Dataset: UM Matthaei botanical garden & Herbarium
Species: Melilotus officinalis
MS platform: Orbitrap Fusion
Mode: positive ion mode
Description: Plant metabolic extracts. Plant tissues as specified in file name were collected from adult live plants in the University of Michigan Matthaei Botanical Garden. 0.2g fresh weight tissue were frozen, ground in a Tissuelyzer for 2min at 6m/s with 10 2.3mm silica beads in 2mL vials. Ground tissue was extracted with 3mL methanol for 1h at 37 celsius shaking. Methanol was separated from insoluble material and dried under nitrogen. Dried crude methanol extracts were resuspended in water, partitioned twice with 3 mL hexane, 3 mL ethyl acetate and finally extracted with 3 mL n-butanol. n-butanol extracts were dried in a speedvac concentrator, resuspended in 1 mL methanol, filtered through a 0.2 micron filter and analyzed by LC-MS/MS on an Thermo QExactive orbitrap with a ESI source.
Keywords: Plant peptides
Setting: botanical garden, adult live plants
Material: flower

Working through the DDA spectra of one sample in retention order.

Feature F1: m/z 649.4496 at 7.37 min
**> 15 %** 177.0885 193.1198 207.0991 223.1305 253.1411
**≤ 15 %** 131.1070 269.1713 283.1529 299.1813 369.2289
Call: Unknown.

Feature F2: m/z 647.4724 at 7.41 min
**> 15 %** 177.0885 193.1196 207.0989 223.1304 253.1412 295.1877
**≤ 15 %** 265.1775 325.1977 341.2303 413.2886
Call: No annotation.

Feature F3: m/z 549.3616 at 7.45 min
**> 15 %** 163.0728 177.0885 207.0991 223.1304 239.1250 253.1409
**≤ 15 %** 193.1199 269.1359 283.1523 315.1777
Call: Unassigned.

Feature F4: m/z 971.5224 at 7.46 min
**> 15 %** 85.0290 [C4H5O2+] 141.0184 [C6H5O4+] 405.3519 [C30H45+] 423.3624 [C30H47O+] 469.3680 [C31H49O3+]
**≤ 15 %** 129.0548 [C6H9O3+] 201.1640 [C15H21+] 203.1797 [C15H23+] 451.3585 [C31H47O2+] 581.3838 [C36H53O6+]
Call: C49H79O19+; most likely C49H78O19 as [M+H]+. No structure assigned.

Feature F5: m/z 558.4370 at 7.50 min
**> 15 %** 193.1225 [C12H17O2+] 210.1490 [C12H20NO2+] 267.1593 [C15H23O4+] 284.1862 [C15H26NO4+] 313.2740 [C19H37O3+] 505.3898 [C31H53O5+ loss of 2 H2O + NH3] 540.4271 [C31H58NO6+ loss of H2O]
**≤ 15 %** 228.1591 [C12H22NO3+] 496.3996 [C29H54NO5+ loss of C2H6O2] 522.4164 [C31H56NO5+ loss of 2 H2O]
Call: Tentative composition C31H60NO7+.

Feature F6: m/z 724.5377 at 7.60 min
**> 15 %** 180.0868 [C6H14NO5+] 222.0972 [C8H16NO6+] 706.5222 [C41H72NO8+ loss of H2O] 724.5365 [precursor]
**≤ 15 %** 95.0860 [C7H11+] 162.0758 [C6H12NO4+] 191.1801 [C14H23+] 252.1085 [C9H18NO7+] 432.2552 688.5164 [C41H70NO7+ loss of 2 H2O]
Call: C41H74NO9+; most likely C41H73NO9 as [M+H]+. No structure assigned. Class: Prenol lipids.
Ranked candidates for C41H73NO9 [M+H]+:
- Bacteriohopanepentol ether, CC(CC(O)C(O)C(O)C(O)COC1C(N)C(O)C(O)C1(O)CO)C1CCC2(C)C1CCC1(C)C2CCC2C3(C)CCCC(C)(C)C3CCC21C (24%)
- other (76%)

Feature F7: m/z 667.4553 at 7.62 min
**> 15 %** 317.2089 [C18H30NaO3+] 373.2343 [C21H34NaO4+] 667.4547 [precursor]
**≤ 15 %** 53.9955 59.0496 [C3H7O+] 171.0151 173.0975 333.2443 [C21H33O3+] 353.0058 524.3433
Call: C39H64NaO7+; most likely C39H64O7 as [M+Na]+. No structure assigned.
Ranked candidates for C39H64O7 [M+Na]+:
- DG(9D3/9D3/0:0), CCCc1oc(CCCCCCCCC(=O)OCC(CO)OC(=O)CCCCCCCCc2oc(CCC)c(C)c2C)c(C)c1C (48%)
- CCCCCCc1ccc(CCCCCCCC(=O)OCC(O)COC(=O)CCCCCCCc2ccc(CCCCCC)o2)o1 (4%)
- other (48%)

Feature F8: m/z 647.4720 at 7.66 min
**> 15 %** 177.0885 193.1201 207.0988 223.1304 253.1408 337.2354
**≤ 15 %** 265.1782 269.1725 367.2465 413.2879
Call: Not annotated.
